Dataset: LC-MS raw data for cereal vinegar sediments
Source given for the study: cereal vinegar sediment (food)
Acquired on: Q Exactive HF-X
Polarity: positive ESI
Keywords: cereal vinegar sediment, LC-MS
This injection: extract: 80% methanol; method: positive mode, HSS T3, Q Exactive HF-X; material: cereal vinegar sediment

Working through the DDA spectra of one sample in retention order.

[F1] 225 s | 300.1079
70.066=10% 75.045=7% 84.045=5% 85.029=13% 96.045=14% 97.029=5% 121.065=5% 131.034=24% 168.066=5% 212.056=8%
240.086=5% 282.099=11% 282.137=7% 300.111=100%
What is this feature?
Composition C13H18NO7+; not identified further.
Peak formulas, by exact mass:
  300.111 = precursor
  282.099 = C13H16NO6+ (H2O lost)
  212.056 = C9H10NO5+ (C4H8O2 lost)
  168.066 = C8H10NO3+
  131.034 = C5H7O4+
  121.065 = C8H9O+
  97.029 = C5H5O2+
  96.045 = C5H6NO+
  85.029 = C4H5O2+
  84.045 = C4H6NO+
  75.045 = C3H7O2+
  70.066 = C4H8N+

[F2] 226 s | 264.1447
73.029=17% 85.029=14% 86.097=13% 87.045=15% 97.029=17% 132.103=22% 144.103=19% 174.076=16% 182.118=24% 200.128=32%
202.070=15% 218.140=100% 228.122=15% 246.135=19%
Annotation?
C11H22NO6+; most likely C11H21NO6 as [M+H]+. No structure assigned. Class: Carboxylic acids and derivatives.
Peak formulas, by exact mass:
  246.135 = C11H20NO5+ (H2O lost)
  218.140 = C10H20NO4+ (CH2O2 lost)
  200.128 = C10H18NO3+ (CH2O2 + H2O lost)
  182.118 = C10H16NO2+ (CH6O4 lost)
  174.076 = C7H12NO4+ (C4H10O2 lost)
  144.103 = C7H14NO2+
  132.103 = C6H14NO2+
  97.029 = C5H5O2+
  87.045 = C4H7O2+
  86.097 = C5H12N+
  85.029 = C4H5O2+
  73.029 = C3H5O2+
Candidates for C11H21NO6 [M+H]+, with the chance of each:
  0.27 CC(C)CC(NCC(=O)C(O)C(O)CO)C(=O)O
  0.73 none of these

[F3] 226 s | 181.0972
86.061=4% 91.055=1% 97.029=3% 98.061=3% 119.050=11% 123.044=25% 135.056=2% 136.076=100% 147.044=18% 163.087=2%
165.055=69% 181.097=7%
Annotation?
Composition C9H13N2O2+; not identified further.
Peak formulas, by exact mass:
  181.097 = precursor
  136.076 = C8H10NO+ (CH3NO lost)
  123.044 = C7H7O2+ (C2H6N2 lost)
  119.050 = C8H7O+ (CH6N2O lost)
  86.061 = C4H8NO+ (C5H5NO lost)

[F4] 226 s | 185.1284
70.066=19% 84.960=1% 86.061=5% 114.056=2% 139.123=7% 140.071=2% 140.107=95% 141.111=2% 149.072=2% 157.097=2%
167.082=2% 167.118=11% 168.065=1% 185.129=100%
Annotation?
Composition C9H17N2O2+; not identified further.
Peak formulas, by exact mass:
  185.129 = precursor
  167.118 = C9H15N2O+ (H2O lost)
  140.107 = C8H14NO+ (CH3NO lost)
  139.123 = C8H15N2+ (CH2O2 lost)
  86.061 = C4H8NO+ (C5H9NO lost)
  70.066 = C4H8N+

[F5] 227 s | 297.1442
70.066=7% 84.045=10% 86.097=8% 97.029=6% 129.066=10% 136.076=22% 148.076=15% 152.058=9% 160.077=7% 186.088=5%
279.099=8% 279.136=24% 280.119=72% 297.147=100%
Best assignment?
Ion formula probably C14H21N2O5+.
Peak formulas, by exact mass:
  297.147 = precursor
  280.119 = C14H18NO5+ (NH3 lost)
  279.136 = C14H19N2O4+ (H2O lost)
  160.077 = C10H10NO+
  148.076 = C9H10NO+
  136.076 = C8H10NO+
  129.066 = C5H9N2O2+
  97.029 = C5H5O2+
  86.097 = C5H12N+
  84.045 = C4H6NO+
  70.066 = C4H8N+

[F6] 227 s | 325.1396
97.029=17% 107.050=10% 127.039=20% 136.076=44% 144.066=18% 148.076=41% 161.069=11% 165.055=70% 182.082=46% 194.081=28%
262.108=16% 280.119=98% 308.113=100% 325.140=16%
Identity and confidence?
Composition C15H21N2O6+; not identified further.
Peak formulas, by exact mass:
  325.140 = precursor
  308.113 = C15H18NO6+ (NH3 lost)
  280.119 = C14H18NO5+ (CH3NO lost)
  262.108 = C14H16NO4+ (CH5NO2 lost)
  194.081 = C10H12NO3+
  182.082 = C9H12NO3+
  165.055 = C9H9O3+
  148.076 = C9H10NO+
  144.066 = C6H10NO3+
  136.076 = C8H10NO+
  127.039 = C6H7O3+
  107.050 = C7H7O+
  97.029 = C5H5O2+

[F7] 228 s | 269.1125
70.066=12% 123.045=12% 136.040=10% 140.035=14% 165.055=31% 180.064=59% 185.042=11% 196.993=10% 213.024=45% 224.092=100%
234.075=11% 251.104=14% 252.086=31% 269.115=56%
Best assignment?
C12H17N2O5+; most likely C12H16N2O5 as [M+H]+. No structure assigned.
Peak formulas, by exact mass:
  269.115 = precursor
  251.104 = C12H15N2O4+ (H2O lost)
  224.092 = C11H14NO4+ (CH3NO lost)
  165.055 = C9H9O3+
  140.035 = C6H6NO3+
  136.040 = C7H6NO2+
  123.045 = C7H7O2+
  70.066 = C4H8N+

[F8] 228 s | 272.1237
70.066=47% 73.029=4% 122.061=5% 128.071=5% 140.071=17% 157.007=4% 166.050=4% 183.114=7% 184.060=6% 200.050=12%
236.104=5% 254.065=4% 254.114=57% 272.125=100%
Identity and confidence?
Composition C11H18N3O5+; not identified further.
Peak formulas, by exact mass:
  272.125 = precursor
  254.114 = C11H16N3O4+ (H2O lost)
  236.104 = C11H14N3O3+ (2 H2O lost)
  183.114 = C9H15N2O2+ (C2H3NO3 lost)
  166.050 = C8H8NO3+
  140.071 = C7H10NO2+
  128.071 = C6H10NO2+
  122.061 = C7H8NO+
  73.029 = C3H5O2+
  70.066 = C4H8N+

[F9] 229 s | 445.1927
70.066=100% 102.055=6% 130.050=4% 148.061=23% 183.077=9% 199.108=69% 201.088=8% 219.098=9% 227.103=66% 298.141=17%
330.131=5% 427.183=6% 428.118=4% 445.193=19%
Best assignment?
C18H29N4O9+; most likely C18H28N4O9 as [M+H]+. No structure assigned.
Peak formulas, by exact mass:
  445.193 = precursor
  427.183 = C18H27N4O8+ (H2O lost)
  330.131 = C13H20N3O7+
  298.141 = C13H20N3O5+
  227.103 = C10H15N2O4+
  219.098 = C8H15N2O5+
  201.088 = C8H13N2O4+
  199.108 = C9H15N2O3+
  183.077 = C8H11N2O3+
  148.061 = C5H10NO4+
  102.055 = C4H8NO2+
  70.066 = C4H8N+

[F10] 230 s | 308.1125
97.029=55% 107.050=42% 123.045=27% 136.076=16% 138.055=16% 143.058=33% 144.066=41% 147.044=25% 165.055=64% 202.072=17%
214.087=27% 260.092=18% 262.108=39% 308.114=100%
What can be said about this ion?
Composition C15H18NO6+; not identified further. Class: Carboxylic acids and derivatives.
Peak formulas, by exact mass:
  308.114 = precursor
  262.108 = C14H16NO4+ (CH2O2 lost)
  260.092 = C14H14NO4+ (CH4O2 lost)
  214.087 = C13H12NO2+ (C2H6O4 lost)
  202.072 = C8H12NO5+
  165.055 = C9H9O3+
  147.044 = C9H7O2+
  144.066 = C6H10NO3+
  138.055 = C7H8NO2+
  136.076 = C8H10NO+
  123.045 = C7H7O2+
  107.050 = C7H7O+
  97.029 = C5H5O2+

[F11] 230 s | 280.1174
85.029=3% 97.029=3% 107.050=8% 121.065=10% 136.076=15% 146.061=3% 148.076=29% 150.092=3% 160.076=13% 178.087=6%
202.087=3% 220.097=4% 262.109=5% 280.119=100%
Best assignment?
Composition C14H18NO5+; not identified further. Co-elutes with F5, which gives this ion as a fragment: possibly formed in the source.
Peak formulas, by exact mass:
  280.119 = precursor
  262.109 = C14H16NO4+ (H2O lost)
  220.097 = C12H14NO3+ (C2H4O2 lost)
  202.087 = C12H12NO2+ (C2H6O3 lost)
  178.087 = C10H12NO2+
  160.076 = C10H10NO+
  150.092 = C9H12NO+
  148.076 = C9H10NO+
  146.061 = C9H8NO+
  136.076 = C8H10NO+
  121.065 = C8H9O+
  107.050 = C7H7O+
  97.029 = C5H5O2+
  85.029 = C4H5O2+

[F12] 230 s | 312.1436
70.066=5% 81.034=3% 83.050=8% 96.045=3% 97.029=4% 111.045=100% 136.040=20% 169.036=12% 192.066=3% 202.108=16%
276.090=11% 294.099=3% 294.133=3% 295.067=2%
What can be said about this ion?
C15H22NO6+; most likely C15H21NO6 as [M+H]+. No structure assigned.
Peak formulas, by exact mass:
  202.108 = C9H16NO4+
  136.040 = C7H6NO2+
  111.045 = C6H7O2+
  83.050 = C5H7O+
  70.066 = C4H8N+

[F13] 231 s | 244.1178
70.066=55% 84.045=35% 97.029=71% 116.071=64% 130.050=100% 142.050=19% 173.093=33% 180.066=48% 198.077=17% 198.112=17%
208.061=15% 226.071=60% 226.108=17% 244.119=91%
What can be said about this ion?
C11H18NO5+; most likely C11H17NO5 as [M+H]+. No structure assigned. Class: Carboxylic acids and derivatives.
Peak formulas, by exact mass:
  244.119 = precursor
  226.108 = C11H16NO4+ (H2O lost)
  198.112 = C10H16NO3+ (CH2O2 lost)
  198.077 = C9H12NO4+ (C2H6O lost)
  180.066 = C9H10NO3+ (C2H8O2 lost)
  142.050 = C6H8NO3+
  130.050 = C5H8NO3+
  116.071 = C5H10NO2+
  97.029 = C5H5O2+
  84.045 = C4H6NO+
  70.066 = C4H8N+

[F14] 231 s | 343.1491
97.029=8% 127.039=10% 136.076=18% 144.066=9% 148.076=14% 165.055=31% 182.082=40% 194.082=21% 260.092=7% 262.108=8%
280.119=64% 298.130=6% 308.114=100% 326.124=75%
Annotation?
Composition C15H23N2O7+; not identified further.
Peak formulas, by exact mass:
  326.124 = C15H20NO7+ (NH3 lost)
  308.114 = C15H18NO6+ (H2O + NH3 lost)
  298.130 = C14H20NO6+ (CH3NO lost)
  280.119 = C14H18NO5+ (CH5NO2 lost)
  262.108 = C14H16NO4+ (CH7NO3 lost)
  260.092 = C14H14NO4+ (CH9NO3 lost)
  194.082 = C10H12NO3+
  182.082 = C9H12NO3+
  165.055 = C9H9O3+
  148.076 = C9H10NO+
  144.066 = C6H10NO3+
  136.076 = C8H10NO+
  127.039 = C6H7O3+
  97.029 = C5H5O2+

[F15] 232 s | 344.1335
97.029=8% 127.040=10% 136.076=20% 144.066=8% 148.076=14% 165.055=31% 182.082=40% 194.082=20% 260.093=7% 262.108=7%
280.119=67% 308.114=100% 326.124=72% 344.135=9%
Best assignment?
Composition C15H22NO8+; not identified further. Class: Carboxylic acids and derivatives.
Peak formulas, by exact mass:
  344.135 = precursor
  326.124 = C15H20NO7+ (H2O lost)
  308.114 = C15H18NO6+ (2 H2O lost)
  280.119 = C14H18NO5+ (CH2O2 + H2O lost)
  262.108 = C14H16NO4+ (CH6O4 lost)
  260.093 = C14H14NO4+ (CH8O4 lost)
  194.082 = C10H12NO3+
  182.082 = C9H12NO3+
  165.055 = C9H9O3+
  148.076 = C9H10NO+
  144.066 = C6H10NO3+
  136.076 = C8H10NO+
  127.040 = C6H7O3+
  97.029 = C5H5O2+

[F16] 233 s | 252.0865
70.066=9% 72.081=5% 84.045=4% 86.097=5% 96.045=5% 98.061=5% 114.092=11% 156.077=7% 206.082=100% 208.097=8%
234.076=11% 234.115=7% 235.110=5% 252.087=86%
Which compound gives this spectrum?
Composition C12H14NO5+; not identified further.
Peak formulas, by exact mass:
  252.087 = precursor
  208.097 = C11H14NO3+ (CO2 lost)
  206.082 = C11H12NO3+ (CH2O2 lost)
  98.061 = C5H8NO+
  96.045 = C5H6NO+
  84.045 = C4H6NO+
  72.081 = C4H10N+
  70.066 = C4H8N+

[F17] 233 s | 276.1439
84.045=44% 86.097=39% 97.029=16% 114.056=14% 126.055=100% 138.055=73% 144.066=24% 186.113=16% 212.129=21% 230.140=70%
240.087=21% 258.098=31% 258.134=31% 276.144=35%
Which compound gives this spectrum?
Composition C12H22NO6+; not identified further. Class: Carboxylic acids and derivatives.
Peak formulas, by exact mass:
  276.144 = precursor
  258.134 = C12H20NO5+ (H2O lost)
  230.140 = C11H20NO4+ (CH2O2 lost)
  212.129 = C11H18NO3+ (CH2O2 + H2O lost)
  186.113 = C9H16NO3+ (C3H6O3 lost)
  144.066 = C6H10NO3+
  138.055 = C7H8NO2+
  126.055 = C6H8NO2+
  114.056 = C5H8NO2+
  97.029 = C5H5O2+
  86.097 = C5H12N+
  84.045 = C4H6NO+

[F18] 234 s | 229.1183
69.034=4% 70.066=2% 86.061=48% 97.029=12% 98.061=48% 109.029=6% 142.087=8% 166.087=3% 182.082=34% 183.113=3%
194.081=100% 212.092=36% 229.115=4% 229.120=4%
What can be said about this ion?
Composition C10H17N2O4+; not identified further.
Peak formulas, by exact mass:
  229.120 = precursor
  212.092 = C10H14NO4+ (NH3 lost)
  194.081 = C10H12NO3+ (H2O + NH3 lost)
  182.082 = C9H12NO3+ (CH5NO lost)
  142.087 = C7H12NO2+ (C3H5NO2 lost)
  109.029 = C6H5O2+
  98.061 = C5H8NO+
  97.029 = C5H5O2+
  86.061 = C4H8NO+
  69.034 = C4H5O+

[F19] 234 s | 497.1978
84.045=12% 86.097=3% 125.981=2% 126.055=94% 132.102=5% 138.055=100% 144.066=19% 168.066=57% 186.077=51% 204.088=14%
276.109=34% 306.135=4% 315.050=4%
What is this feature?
(NAG)(NAM)-None, C19H32N2O13, [M+H]+, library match (level 2). SMILES CC(=O)NC1C(OC2C(CO)OC(O)C(NC(C)=O)C2OC(C)C(=O)O)OC(CO)C(O)C1O. (Organic oxygen compounds > Organooxygen compounds).
Peak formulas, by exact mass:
  276.109 = C11H18NO7+ (piece *C1C(CO)OC(O)C(NC(C)=O)C1OC(C)C(=O)O)
  204.088 = C8H14NO5+ HexNAc oxonium
  186.077 = C8H12NO4+
  168.066 = C8H10NO3+
  144.066 = C6H10NO3+
  138.055 = C7H8NO2+
  126.055 = C6H8NO2+
  84.045 = C4H6NO+

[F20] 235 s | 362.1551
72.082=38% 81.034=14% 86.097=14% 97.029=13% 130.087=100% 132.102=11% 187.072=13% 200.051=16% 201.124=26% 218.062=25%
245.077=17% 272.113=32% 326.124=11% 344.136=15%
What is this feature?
C14H24N3O8+; most likely C14H23N3O8 as [M+H]+. No structure assigned.
Peak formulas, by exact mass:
  245.077 = C9H13N2O6+
  201.124 = C9H17N2O3+
  187.072 = C7H11N2O4+
  132.102 = C6H14NO2+
  130.087 = C6H12NO2+
  97.029 = C5H5O2+
  86.097 = C5H12N+
  81.034 = C5H5O+
  72.082 = C4H10N+

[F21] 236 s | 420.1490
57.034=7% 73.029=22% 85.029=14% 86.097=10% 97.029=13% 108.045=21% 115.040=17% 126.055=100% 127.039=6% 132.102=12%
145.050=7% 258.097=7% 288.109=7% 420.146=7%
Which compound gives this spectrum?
Composition C17H26NO11+; not identified further.
Peak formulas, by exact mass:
  288.109 = C12H18NO7+
  145.050 = C6H9O4+
  132.102 = C6H14NO2+
  127.039 = C6H7O3+
  126.055 = C6H8NO2+
  115.040 = C5H7O3+
  108.045 = C6H6NO+
  97.029 = C5H5O2+
  86.097 = C5H12N+
  85.029 = C4H5O2+
  73.029 = C3H5O2+
  57.034 = C3H5O+

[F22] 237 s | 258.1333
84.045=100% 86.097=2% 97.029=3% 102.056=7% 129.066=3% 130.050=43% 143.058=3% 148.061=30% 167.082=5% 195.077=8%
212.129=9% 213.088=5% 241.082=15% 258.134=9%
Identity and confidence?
Composition C12H20NO5+; not identified further. Class: Carboxylic acids and derivatives.
Peak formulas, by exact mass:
  258.134 = precursor
  212.129 = C11H18NO3+ (CH2O2 lost)
  148.061 = C5H10NO4+
  130.050 = C5H8NO3+
  102.056 = C4H8NO2+
  84.045 = C4H6NO+

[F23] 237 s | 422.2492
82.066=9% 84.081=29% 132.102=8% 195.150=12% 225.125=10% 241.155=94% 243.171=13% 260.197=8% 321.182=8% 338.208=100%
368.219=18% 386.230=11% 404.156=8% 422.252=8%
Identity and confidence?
C18H36N3O8+; most likely C18H35N3O8 as [M+H]+. No structure assigned.
Peak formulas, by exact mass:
  422.252 = precursor
  386.230 = C18H32N3O6+ (2 H2O lost)
  368.219 = C18H30N3O5+ (3 H2O lost)
  338.208 = C17H28N3O4+ (CH8O4 lost)
  321.182 = C17H25N2O4+
  243.171 = C12H23N2O3+
  241.155 = C12H21N2O3+
  225.125 = C11H17N2O3+
  195.150 = C11H19N2O+
  132.102 = C6H14NO2+
  84.081 = C5H10N+
  82.066 = C5H8N+

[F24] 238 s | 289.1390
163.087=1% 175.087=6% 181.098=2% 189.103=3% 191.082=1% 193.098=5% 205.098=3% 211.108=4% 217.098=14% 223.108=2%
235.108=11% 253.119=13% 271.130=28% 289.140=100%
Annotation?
C12H21N2O6+; most likely C12H20N2O6 as [M+H]+. No structure assigned. Class: Diazines.
Peak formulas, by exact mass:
  289.140 = precursor
  271.130 = C12H19N2O5+ (H2O lost)
  253.119 = C12H17N2O4+ (2 H2O lost)
  235.108 = C12H15N2O3+ (3 H2O lost)
  223.108 = C11H15N2O3+ (CH6O3 lost)
  217.098 = C12H13N2O2+ (H8O4 lost)
  211.108 = C10H15N2O3+ (C2H6O3 lost)
  205.098 = C11H13N2O2+ (CH8O4 lost)
  193.098 = C10H13N2O2+ (C2H8O4 lost)
  191.082 = C10H11N2O2+ (C2H10O4 lost)
  189.103 = C11H13N2O+
  181.098 = C9H13N2O2+
  175.087 = C10H11N2O+
  163.087 = C9H11N2O+
Candidates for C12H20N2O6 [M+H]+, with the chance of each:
  0.13 4-[6-(2,3,4-trihydroxybutyl)pyrazin-2-yl]butane-1,2,3-triol, OCC(O)C(O)Cc1cncc(CC(O)C(O)CO)n1
  0.09 1-[5-(3,4-dihydroxybutyl)pyrazin-2-yl]butane-1,2,3,4-tetrol, OCC(O)CCc1cnc(C(O)C(O)C(O)CO)cn1
  0.06 4-[5-(2,3,4-trihydroxybutyl)pyrazin-2-yl]butane-1,2,3-triol, OCC(O)C(O)Cc1cnc(CC(O)C(O)CO)cn1 (in silico)
  0.03 1-[5-(4,4-dihydroxybutyl)pyrazin-2-yl]butane-1,2,3,4-tetrol, OCC(O)C(O)C(O)c1cnc(CCCC(O)O)cn1
  0.69 none of these

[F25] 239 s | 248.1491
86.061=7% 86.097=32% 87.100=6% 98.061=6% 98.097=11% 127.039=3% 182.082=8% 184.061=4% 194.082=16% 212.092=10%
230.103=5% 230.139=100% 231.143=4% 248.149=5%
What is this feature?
C11H22NO5+; most likely C11H21NO5 as [M+H]+. No structure assigned.
Peak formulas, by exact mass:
  248.149 = precursor
  230.139 = C11H20NO4+ (H2O lost)
  182.082 = C9H12NO3+ (C2H10O2 lost)
  98.097 = C6H12N+
  98.061 = C5H8NO+
  86.097 = C5H12N+
  86.061 = C4H8NO+
Candidates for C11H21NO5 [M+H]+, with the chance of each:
  0.12 OCC1OC(O)(CN2CCCCC2)C(O)C1O
  0.05 2-(hydroxymethyl)-6-piperidin-1-yloxane-3,4,5-triol, OCC1OC(N2CCCCC2)C(O)C(O)C1O
  0.83 none of these

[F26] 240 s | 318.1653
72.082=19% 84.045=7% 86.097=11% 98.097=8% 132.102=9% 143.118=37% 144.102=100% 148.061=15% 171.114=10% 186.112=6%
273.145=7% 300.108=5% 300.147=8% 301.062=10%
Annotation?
C13H24N3O6+; most likely C13H23N3O6 as [M+H]+. No structure assigned.
Peak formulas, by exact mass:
  186.112 = C9H16NO3+
  171.114 = C8H15N2O2+
  148.061 = C5H10NO4+
  144.102 = C7H14NO2+
  143.118 = C7H15N2O+
  132.102 = C6H14NO2+
  98.097 = C6H12N+
  86.097 = C5H12N+
  84.045 = C4H6NO+
  72.082 = C4H10N+

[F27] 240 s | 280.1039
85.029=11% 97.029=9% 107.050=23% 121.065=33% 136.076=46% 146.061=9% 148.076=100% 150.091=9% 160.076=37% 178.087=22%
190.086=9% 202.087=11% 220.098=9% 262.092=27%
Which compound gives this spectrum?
Level 4: C11H13N5O4 | [M+H]+.
Peak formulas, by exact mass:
  150.091 = C9H12NO+
  148.076 = C9H10NO+
  146.061 = C9H8NO+
  136.076 = C8H10NO+
  121.065 = C8H9O+
  107.050 = C7H7O+
  97.029 = C5H5O2+
  85.029 = C4H5O2+

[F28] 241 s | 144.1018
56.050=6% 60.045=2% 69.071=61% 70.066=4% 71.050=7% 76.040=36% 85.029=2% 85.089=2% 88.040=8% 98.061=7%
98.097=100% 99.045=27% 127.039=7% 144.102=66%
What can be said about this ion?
Composition C7H14NO2+; not identified further. Class: Carboxylic acids and derivatives. Possibly an in-source product of F26.
Peak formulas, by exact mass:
  144.102 = precursor
  99.045 = C5H7O2+ (C2H7N lost)
  98.097 = C6H12N+ (CH2O2 lost)
  98.061 = C5H8NO+ (C2H6O lost)
  88.040 = C3H6NO2+ (C4H8 lost)
  76.040 = C2H6NO2+ (C5H8 lost)
  71.050 = C4H7O+ (C3H7NO lost)
  70.066 = C4H8N+ (C3H6O2 lost)
  69.071 = C5H9+ (C2H5NO2 lost)
  56.050 = C3H6N+ (C4H8O2 lost)

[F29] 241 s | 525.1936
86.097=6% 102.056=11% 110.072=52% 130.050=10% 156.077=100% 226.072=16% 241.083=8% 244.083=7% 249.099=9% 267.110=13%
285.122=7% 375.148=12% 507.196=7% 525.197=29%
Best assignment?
Composition C21H29N6O10+; not identified further. Class: Polypeptides.
Peak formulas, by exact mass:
  525.197 = precursor
  375.148 = C9H23N6O10+
  267.110 = C11H15N4O4+
  249.099 = C11H13N4O3+
  241.083 = C10H13N2O5+
  226.072 = C10H12NO5+
  156.077 = C6H10N3O2+
  130.050 = C5H8NO3+
  110.072 = C5H8N3+
  102.056 = C4H8NO2+
  86.097 = C5H12N+

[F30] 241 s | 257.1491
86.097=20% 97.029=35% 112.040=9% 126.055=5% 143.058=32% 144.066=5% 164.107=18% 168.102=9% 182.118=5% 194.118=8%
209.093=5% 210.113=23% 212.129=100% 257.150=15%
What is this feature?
Ion formula probably C12H21N2O4+. This ion alone may not settle the call.
Peak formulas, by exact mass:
  257.150 = precursor
  212.129 = C11H18NO3+ (CH3NO lost)
  210.113 = C11H16NO3+ (CH5NO lost)
  209.093 = C10H13N2O3+ (C2H8O lost)
  194.118 = C11H16NO2+ (CH5NO2 lost)
  182.118 = C10H16NO2+ (C2H5NO2 lost)
  168.102 = C9H14NO2+ (C3H7NO2 lost)
  164.107 = C10H14NO+ (C2H7NO3 lost)
  144.066 = C6H10NO3+
  126.055 = C6H8NO2+
  112.040 = C5H6NO2+
  97.029 = C5H5O2+
  86.097 = C5H12N+
